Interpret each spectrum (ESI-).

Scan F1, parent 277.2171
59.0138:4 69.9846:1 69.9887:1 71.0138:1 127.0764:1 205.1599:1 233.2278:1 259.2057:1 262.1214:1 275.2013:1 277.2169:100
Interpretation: Composition C18H29O2-; not identified further. Likely class: Fatty Acyls. CE 27.5.
Annotated peaks: m/z 59.0138 C2H3O2- | m/z 71.0138 C3H3O2- | m/z 127.0764 C7H11O2- | m/z 205.1599 C14H21O- | m/z 233.2278 C17H29- | m/z 277.2169 C18H29O2- precursor

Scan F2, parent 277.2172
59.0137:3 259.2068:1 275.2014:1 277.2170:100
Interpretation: Composition C18H29O2-; not identified further. Likely class: Fatty Acyls. CE 27.5.
Annotated peaks: m/z 59.0137 C2H3O2- | m/z 259.2068 C18H27O- | m/z 277.2170 C18H29O2- precursor

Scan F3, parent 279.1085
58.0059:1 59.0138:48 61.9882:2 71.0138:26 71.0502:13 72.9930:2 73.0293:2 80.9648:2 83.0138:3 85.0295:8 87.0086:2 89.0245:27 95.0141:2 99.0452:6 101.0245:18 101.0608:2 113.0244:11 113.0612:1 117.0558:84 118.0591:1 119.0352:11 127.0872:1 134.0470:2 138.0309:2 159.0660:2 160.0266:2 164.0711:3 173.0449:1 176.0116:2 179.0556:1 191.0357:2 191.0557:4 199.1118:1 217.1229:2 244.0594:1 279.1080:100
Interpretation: Level 3: related to the [M-H]- ion of Difructose anhydride III, OCC1OC2(COC3(CO)OC(CO)C(O)C3O2)C(O)C1O, with -CO2 (-43.9898 Da). Formula C11H20O8, [M-H]-. Treat the relationship as a lead only. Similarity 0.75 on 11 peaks. CE 27.5.
Annotated peaks: m/z 59.0138 C2H3O2- | m/z 71.0138 C3H3O2- | m/z 85.0295 C4H5O2- | m/z 87.0086 C3H3O3- | m/z 89.0245 C3H5O3- | m/z 95.0141 C5H3O2- | m/z 99.0452 C5H7O2- | m/z 101.0245 C4H5O3- | m/z 113.0244 C5H5O3- | m/z 117.0558 C5H9O3- | m/z 159.0660 C7H11O4- | m/z 279.1080 C11H19O8- precursor

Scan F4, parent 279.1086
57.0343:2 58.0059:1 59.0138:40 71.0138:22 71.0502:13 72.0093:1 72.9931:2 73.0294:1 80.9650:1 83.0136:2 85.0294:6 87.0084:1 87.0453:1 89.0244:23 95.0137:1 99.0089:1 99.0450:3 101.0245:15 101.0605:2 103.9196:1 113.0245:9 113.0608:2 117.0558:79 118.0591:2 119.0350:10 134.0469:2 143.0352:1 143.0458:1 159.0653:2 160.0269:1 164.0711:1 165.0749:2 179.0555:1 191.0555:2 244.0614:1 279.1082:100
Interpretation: C11H19O8-; most likely C11H20O8 as [M-H]-. No structure assigned. Likely class: Fatty Acyls. CE 27.5.
Annotated peaks: m/z 59.0138 C2H3O2- | m/z 71.0138 C3H3O2- | m/z 71.0502 C4H7O- | m/z 85.0294 C4H5O2- | m/z 89.0244 C3H5O3- | m/z 99.0450 C5H7O2- | m/z 101.0245 C4H5O3- | m/z 113.0245 C5H5O3- | m/z 117.0558 C5H9O3- | m/z 119.0350 C4H7O4- | m/z 279.1082 C11H19O8- precursor

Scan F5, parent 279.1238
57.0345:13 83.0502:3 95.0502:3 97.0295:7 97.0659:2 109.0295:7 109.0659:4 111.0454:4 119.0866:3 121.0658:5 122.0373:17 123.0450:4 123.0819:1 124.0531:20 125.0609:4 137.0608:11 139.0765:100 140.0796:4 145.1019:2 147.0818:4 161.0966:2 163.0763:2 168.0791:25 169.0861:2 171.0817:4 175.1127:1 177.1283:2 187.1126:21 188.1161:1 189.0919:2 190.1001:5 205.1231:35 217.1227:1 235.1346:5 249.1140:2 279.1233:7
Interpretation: C15H19O5-; most likely C15H20O5 as [M-H]-. No structure assigned. CE 27.5.
Ranked candidates for C15H20O5 [M-H]-: Phaseic acid, CC(C=CC1(O)C2(C)COC1(C)CC(=O)C2)=CC(=O)O, p=27% | CC(C=CC12OCC1(O)CC(=O)CC2(C)C)=CC(=O)O, p=4% | none of these, p=69%
Annotated peaks: m/z 57.0345 C3H5O- | m/z 97.0295 C5H5O2- | m/z 109.0295 C6H5O2- | m/z 109.0659 C7H9O- | m/z 121.0658 C8H9O- | m/z 122.0373 C7H6O2-• | m/z 123.0450 C7H7O2- | m/z 124.0531 C7H8O2-• | m/z 125.0609 C7H9O2- | m/z 137.0608 C8H9O2- | m/z 139.0765 C8H11O2- | m/z 168.0791 C9H12O3-• | m/z 171.0817 C12H11O- | m/z 187.1126 C13H15O- | m/z 205.1231 C13H17O2- | m/z 235.1346 C14H19O3- | m/z 279.1233 C15H19O5- precursor

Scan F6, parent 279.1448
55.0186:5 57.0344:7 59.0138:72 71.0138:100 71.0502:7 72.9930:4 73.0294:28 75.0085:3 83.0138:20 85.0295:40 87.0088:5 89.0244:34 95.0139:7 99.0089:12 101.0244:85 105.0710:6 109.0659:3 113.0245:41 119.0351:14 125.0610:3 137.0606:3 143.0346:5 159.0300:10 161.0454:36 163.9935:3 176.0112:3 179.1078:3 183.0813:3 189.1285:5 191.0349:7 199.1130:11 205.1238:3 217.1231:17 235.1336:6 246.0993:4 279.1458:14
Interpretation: C12H23O7-; most likely C12H24O7 as [M-H]-. No structure assigned. CE 27.5.
Annotated peaks: m/z 55.0186 C3H3O- | m/z 57.0344 C3H5O- | m/z 59.0138 C2H3O2- | m/z 71.0138 C3H3O2- | m/z 71.0502 C4H7O- | m/z 72.9930 C2HO3- | m/z 73.0294 C3H5O2- | m/z 83.0138 C4H3O2- | m/z 85.0295 C4H5O2- | m/z 87.0088 C3H3O3- | m/z 89.0244 C3H5O3- | m/z 95.0139 C5H3O2- | m/z 99.0089 C4H3O3- | m/z 101.0244 C4H5O3- | m/z 105.0710 C8H9- | m/z 113.0245 C5H5O3- | m/z 119.0351 C4H7O4- | m/z 143.0346 C6H7O4- | m/z 161.0454 C6H9O5- | m/z 279.1458 C12H23O7- precursor

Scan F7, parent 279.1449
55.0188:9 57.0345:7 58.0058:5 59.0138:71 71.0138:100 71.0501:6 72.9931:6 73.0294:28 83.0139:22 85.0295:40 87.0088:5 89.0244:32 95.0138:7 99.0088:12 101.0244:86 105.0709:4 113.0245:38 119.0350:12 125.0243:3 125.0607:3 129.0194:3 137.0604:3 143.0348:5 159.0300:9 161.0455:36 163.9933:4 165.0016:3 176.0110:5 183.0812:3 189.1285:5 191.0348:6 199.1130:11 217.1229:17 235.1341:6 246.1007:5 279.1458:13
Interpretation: C12H23O7-; most likely C12H24O7 as [M-H]-. No structure assigned. CE 27.5.
Annotated peaks: m/z 55.0188 C3H3O- | m/z 57.0345 C3H5O- | m/z 59.0138 C2H3O2- | m/z 71.0138 C3H3O2- | m/z 71.0501 C4H7O- | m/z 72.9931 C2HO3- | m/z 73.0294 C3H5O2- | m/z 83.0139 C4H3O2- | m/z 85.0295 C4H5O2- | m/z 87.0088 C3H3O3- | m/z 89.0244 C3H5O3- | m/z 95.0138 C5H3O2- | m/z 99.0088 C4H3O3- | m/z 101.0244 C4H5O3- | m/z 105.0709 C8H9- | m/z 113.0245 C5H5O3- | m/z 119.0350 C4H7O4- | m/z 143.0348 C6H7O4- | m/z 161.0455 C6H9O5- | m/z 279.1458 C12H23O7- precursor

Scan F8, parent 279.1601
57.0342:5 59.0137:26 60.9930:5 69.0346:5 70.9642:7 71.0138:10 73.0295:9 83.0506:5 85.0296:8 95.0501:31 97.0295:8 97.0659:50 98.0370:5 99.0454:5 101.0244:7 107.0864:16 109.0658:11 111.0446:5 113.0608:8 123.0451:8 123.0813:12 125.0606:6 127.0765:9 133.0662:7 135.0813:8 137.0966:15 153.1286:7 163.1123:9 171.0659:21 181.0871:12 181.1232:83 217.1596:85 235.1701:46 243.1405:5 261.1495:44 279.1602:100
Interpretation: C16H23O4-; most likely C16H24O4 as [M-H]-. No structure assigned. CE 27.5.
Annotated peaks: m/z 57.0342 C3H5O- | m/z 59.0137 C2H3O2- | m/z 60.9930 CHO3- | m/z 69.0346 C4H5O- | m/z 71.0138 C3H3O2- | m/z 73.0295 C3H5O2- | m/z 83.0506 C5H7O- | m/z 85.0296 C4H5O2- | m/z 95.0501 C6H7O- | m/z 97.0295 C5H5O2- | m/z 97.0659 C6H9O- | m/z 99.0454 C5H7O2- | m/z 101.0244 C4H5O3- | m/z 107.0864 C8H11- | m/z 109.0658 C7H9O- | m/z 111.0446 C6H7O2- | m/z 113.0608 C6H9O2- | m/z 123.0451 C7H7O2- | m/z 123.0813 C8H11O- | m/z 125.0606 C7H9O2- | m/z 127.0765 C7H11O2- | m/z 133.0662 C9H9O- | m/z 135.0813 C9H11O- | m/z 137.0966 C9H13O- | m/z 153.1286 C10H17O- | m/z 171.0659 C8H11O4- | m/z 181.0871 C10H13O3- | m/z 181.1232 C11H17O2- | m/z 217.1596 C15H21O- | m/z 243.1405 C16H19O2- | m/z 261.1495 C16H21O3- | m/z 279.1602 C16H23O4- precursor

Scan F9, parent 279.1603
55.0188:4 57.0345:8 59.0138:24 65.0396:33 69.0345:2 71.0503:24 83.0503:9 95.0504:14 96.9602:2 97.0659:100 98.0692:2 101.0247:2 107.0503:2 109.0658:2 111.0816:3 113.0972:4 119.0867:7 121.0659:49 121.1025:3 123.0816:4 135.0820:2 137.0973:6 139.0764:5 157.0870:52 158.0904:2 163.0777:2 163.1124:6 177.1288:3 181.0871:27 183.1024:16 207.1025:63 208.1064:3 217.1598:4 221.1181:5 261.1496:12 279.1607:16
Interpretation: Composition C16H23O4-; not identified further. CE 27.5.
Annotated peaks: m/z 57.0345 C3H5O- | m/z 59.0138 C2H3O2- | m/z 65.0396 C5H5- | m/z 71.0503 C4H7O- | m/z 83.0503 C5H7O- | m/z 95.0504 C6H7O- | m/z 97.0659 C6H9O- | m/z 113.0972 C7H13O- | m/z 119.0867 C9H11- | m/z 121.0659 C8H9O- | m/z 123.0816 C8H11O- | m/z 137.0973 C9H13O- | m/z 139.0764 C8H11O2- | m/z 157.0870 C8H13O3- | m/z 163.1124 C11H15O- | m/z 181.0871 C10H13O3- | m/z 183.1024 C10H15O3- | m/z 207.1025 C12H15O3- | m/z 217.1598 C15H21O- | m/z 221.1181 C13H17O3- | m/z 261.1496 C16H21O3- | m/z 279.1607 C16H23O4- precursor

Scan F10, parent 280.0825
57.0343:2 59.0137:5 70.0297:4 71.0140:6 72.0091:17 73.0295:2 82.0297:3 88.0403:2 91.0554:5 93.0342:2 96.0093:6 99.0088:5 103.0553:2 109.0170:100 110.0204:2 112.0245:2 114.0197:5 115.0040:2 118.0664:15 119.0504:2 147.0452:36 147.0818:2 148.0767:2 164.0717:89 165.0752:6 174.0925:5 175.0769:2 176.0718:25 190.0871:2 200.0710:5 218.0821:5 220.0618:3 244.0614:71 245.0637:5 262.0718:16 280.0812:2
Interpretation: C13H14NO6-; most likely C13H15NO6 as [M-H]-. No structure assigned. CE 27.5.
Ranked candidates for C13H15NO6 [M-H]-: O=C(O)CC(O)C(=O)NC(Cc1ccccc1)C(=O)O (in silico), p=12% | O=C(CC(O)C(=O)O)NC(Cc1ccccc1)C(=O)O (in silico), p=7% | none of these, p=81%
Annotated peaks: m/z 59.0137 C2H3O2- | m/z 71.0140 C3H3O2- | m/z 72.0091 C2H2NO2- | m/z 91.0554 C7H7- | m/z 96.0093 C4H2NO2- | m/z 99.0088 C4H3O3- | m/z 109.0170 C5H3NO2-• | m/z 114.0197 C4H4NO3- | m/z 118.0664 C8H8N- | m/z 147.0452 C9H7O2- | m/z 164.0717 C9H10NO2- | m/z 174.0925 C11H12NO- | m/z 176.0718 C10H10NO2- | m/z 218.0821 C12H12NO3- | m/z 244.0614 C13H10NO4- | m/z 280.0812 C13H14NO6- precursor

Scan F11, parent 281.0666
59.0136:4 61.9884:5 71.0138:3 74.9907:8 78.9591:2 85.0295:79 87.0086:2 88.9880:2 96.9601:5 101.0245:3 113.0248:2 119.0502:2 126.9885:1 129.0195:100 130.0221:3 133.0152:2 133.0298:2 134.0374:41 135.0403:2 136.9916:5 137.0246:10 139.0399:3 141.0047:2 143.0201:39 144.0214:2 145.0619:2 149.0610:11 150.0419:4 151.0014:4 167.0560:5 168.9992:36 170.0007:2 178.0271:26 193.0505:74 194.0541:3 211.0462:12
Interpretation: C13H13O7-; most likely C13H14O7 as [M-H]-. No structure assigned. CE 27.5.
Annotated peaks: m/z 59.0136 C2H3O2- | m/z 85.0295 C4H5O2- | m/z 129.0195 C5H5O4- | m/z 134.0374 C8H6O2-• | m/z 137.0246 C7H5O3- | m/z 143.0201 C2H7O7- | m/z 149.0610 C9H9O2- | m/z 178.0271 C9H6O4-• | m/z 193.0505 C10H9O4-

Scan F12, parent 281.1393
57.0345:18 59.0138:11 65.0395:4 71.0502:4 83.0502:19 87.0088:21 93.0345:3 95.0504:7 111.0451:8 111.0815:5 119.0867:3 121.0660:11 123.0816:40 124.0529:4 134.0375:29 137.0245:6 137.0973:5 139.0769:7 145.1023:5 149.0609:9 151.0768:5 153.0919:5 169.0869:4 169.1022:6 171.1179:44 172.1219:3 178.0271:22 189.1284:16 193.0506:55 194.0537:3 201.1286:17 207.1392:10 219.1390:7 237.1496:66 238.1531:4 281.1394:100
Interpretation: Composition C15H21O5-; not identified further. CE 27.5.
Annotated peaks: m/z 57.0345 C3H5O- | m/z 59.0138 C2H3O2- | m/z 65.0395 C5H5- | m/z 71.0502 C4H7O- | m/z 83.0502 C5H7O- | m/z 87.0088 C3H3O3- | m/z 93.0345 C6H5O- | m/z 95.0504 C6H7O- | m/z 111.0451 C6H7O2- | m/z 111.0815 C7H11O- | m/z 119.0867 C9H11- | m/z 121.0660 C8H9O- | m/z 123.0816 C8H11O- | m/z 134.0375 C8H6O2-• | m/z 137.0245 C7H5O3- | m/z 137.0973 C9H13O- | m/z 139.0769 C8H11O2- | m/z 145.1023 C11H13- | m/z 149.0609 C9H9O2- | m/z 151.0768 C9H11O2- | m/z 153.0919 C9H13O2- | m/z 169.0869 C9H13O3- | m/z 169.1022 C13H13- | m/z 171.1179 C13H15- | m/z 178.0271 C9H6O4-• | m/z 189.1284 C13H17O- | m/z 193.0506 C10H9O4- | m/z 201.1286 C14H17O- | m/z 207.1392 C13H19O2- | m/z 219.1390 C14H19O2- | m/z 237.1496 C14H21O3- | m/z 281.1394 C15H21O5- precursor

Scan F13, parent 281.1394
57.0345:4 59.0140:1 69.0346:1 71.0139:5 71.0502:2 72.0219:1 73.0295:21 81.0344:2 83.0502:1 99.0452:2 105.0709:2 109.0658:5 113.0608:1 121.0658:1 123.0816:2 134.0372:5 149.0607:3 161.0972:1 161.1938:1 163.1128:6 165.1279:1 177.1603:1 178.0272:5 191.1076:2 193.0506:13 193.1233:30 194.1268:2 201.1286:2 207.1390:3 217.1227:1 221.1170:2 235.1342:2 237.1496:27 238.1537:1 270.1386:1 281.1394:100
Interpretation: Composition C15H21O5-; not identified further. CE 27.5.
Annotated peaks: m/z 57.0345 C3H5O- | m/z 69.0346 C4H5O- | m/z 71.0139 C3H3O2- | m/z 71.0502 C4H7O- | m/z 73.0295 C3H5O2- | m/z 81.0344 C5H5O- | m/z 83.0502 C5H7O- | m/z 99.0452 C5H7O2- | m/z 105.0709 C8H9- | m/z 109.0658 C7H9O- | m/z 121.0658 C8H9O- | m/z 123.0816 C8H11O- | m/z 134.0372 C8H6O2-• | m/z 149.0607 C9H9O2- | m/z 163.1128 C11H15O- | m/z 178.0272 C9H6O4-• | m/z 191.1076 C12H15O2- | m/z 193.0506 C10H9O4- | m/z 193.1233 C12H17O2- | m/z 201.1286 C14H17O- | m/z 207.1390 C13H19O2- | m/z 235.1342 C14H19O3- | m/z 237.1496 C14H21O3- | m/z 281.1394 C15H21O5- precursor

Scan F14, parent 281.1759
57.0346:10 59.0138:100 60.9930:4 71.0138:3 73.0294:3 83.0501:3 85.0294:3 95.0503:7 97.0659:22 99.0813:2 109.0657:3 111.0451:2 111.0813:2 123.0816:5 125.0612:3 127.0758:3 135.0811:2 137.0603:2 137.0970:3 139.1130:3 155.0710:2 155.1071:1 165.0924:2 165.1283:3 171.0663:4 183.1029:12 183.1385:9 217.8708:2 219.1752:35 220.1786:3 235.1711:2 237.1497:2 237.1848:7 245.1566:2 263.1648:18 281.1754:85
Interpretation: Composition C16H25O4-; not identified further. CE 27.5.
Annotated peaks: m/z 57.0346 C3H5O- | m/z 59.0138 C2H3O2- | m/z 95.0503 C6H7O- | m/z 97.0659 C6H9O- | m/z 123.0816 C8H11O- | m/z 183.1029 C10H15O3- | m/z 219.1752 C15H23O- | m/z 281.1754 C16H25O4- precursor

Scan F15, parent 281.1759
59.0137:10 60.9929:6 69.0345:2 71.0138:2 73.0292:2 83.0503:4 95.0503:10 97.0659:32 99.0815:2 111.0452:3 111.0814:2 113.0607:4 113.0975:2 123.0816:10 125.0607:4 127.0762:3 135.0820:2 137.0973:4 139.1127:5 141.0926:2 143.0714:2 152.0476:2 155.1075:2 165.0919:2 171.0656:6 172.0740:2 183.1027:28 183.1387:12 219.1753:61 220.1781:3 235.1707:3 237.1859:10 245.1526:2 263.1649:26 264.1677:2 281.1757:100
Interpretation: Composition C16H25O4-; not identified further. CE 27.5.
Annotated peaks: m/z 59.0137 C2H3O2- | m/z 60.9929 CHO3- | m/z 71.0138 C3H3O2- | m/z 83.0503 C5H7O- | m/z 95.0503 C6H7O- | m/z 97.0659 C6H9O- | m/z 111.0452 C6H7O2- | m/z 113.0607 C6H9O2- | m/z 123.0816 C8H11O- | m/z 125.0607 C7H9O2- | m/z 127.0762 C7H11O2- | m/z 137.0973 C9H13O- | m/z 139.1127 C9H15O- | m/z 183.1027 C10H15O3- | m/z 183.1387 C11H19O2- | m/z 219.1753 C15H23O- | m/z 235.1707 C15H23O2- | m/z 237.1859 C15H25O2- | m/z 281.1757 C16H25O4- precursor

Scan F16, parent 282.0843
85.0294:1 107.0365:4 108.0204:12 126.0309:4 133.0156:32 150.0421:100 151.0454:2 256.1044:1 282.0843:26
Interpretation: C10H13N5O5, seen as [M-H]-. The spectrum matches Guanosine, N=c1nc(O)c2ncn(C3OC(CO)C(O)C3O)c2[nH]1 (MSI level 2). Class: Nucleosides, nucleotides, and analogues / Purine nucleosides. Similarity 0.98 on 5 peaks. CE 27.5.
Annotated peaks: m/z 107.0365 C4H3N4- | m/z 108.0204 C4H2N3O- | m/z 126.0309 C4H4N3O2- | m/z 150.0421 C5H4N5O- (piece *n1cnc2c(O)nc(=N)[nH]c21) | m/z 282.0843 C10H12N5O5- precursor

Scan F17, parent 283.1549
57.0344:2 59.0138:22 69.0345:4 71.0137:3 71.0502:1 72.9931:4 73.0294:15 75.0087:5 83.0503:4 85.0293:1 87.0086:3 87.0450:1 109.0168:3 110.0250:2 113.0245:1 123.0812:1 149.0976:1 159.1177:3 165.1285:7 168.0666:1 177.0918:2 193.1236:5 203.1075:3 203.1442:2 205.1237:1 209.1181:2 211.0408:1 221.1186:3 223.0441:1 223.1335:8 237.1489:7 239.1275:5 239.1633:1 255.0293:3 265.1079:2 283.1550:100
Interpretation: Composition C15H23O5-; not identified further. CE 27.5.
Annotated peaks: m/z 57.0344 C3H5O- | m/z 59.0138 C2H3O2- | m/z 69.0345 C4H5O- | m/z 71.0137 C3H3O2- | m/z 71.0502 C4H7O- | m/z 72.9931 C2HO3- | m/z 73.0294 C3H5O2- | m/z 75.0087 C2H3O3- | m/z 83.0503 C5H7O- | m/z 85.0293 C4H5O2- | m/z 87.0086 C3H3O3- | m/z 87.0450 C4H7O2- | m/z 113.0245 C5H5O3- | m/z 123.0812 C8H11O- | m/z 149.0976 C10H13O- | m/z 159.1177 C12H15- | m/z 165.1285 C11H17O- | m/z 177.0918 C11H13O2- | m/z 193.1236 C12H17O2- | m/z 203.1075 C13H15O2- | m/z 203.1442 C14H19O- | m/z 205.1237 C13H17O2- | m/z 209.1181 C12H17O3- | m/z 221.1186 C13H17O3- | m/z 283.1550 C15H23O5- precursor

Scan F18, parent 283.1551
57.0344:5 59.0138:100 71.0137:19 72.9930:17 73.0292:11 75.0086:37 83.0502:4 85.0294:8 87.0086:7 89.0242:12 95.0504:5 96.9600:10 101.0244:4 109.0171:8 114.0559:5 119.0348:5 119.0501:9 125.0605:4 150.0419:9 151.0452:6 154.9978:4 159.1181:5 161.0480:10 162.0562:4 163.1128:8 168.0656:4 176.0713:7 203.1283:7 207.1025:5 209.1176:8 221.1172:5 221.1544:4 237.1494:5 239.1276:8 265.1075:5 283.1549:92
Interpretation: Composition C15H23O5-; not identified further. CE 27.5.
Annotated peaks: m/z 57.0344 C3H5O- | m/z 59.0138 C2H3O2- | m/z 71.0137 C3H3O2- | m/z 72.9930 C2HO3- | m/z 73.0292 C3H5O2- | m/z 75.0086 C2H3O3- | m/z 85.0294 C4H5O2- | m/z 87.0086 C3H3O3- | m/z 89.0242 C3H5O3- | m/z 95.0504 C6H7O- | m/z 119.0348 C4H7O4- | m/z 119.0501 C8H7O- | m/z 125.0605 C7H9O2- | m/z 159.1181 C12H15- | m/z 163.1128 C11H15O- | m/z 207.1025 C12H15O3- | m/z 221.1544 C14H21O2- | m/z 237.1494 C14H21O3- | m/z 283.1549 C15H23O5- precursor

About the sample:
Organism listed for the study: Lycium chinense
MS platform: Q Exactive
Data set: Reference metabolome of Lycium chinense, several tissues, redundant spectra removed
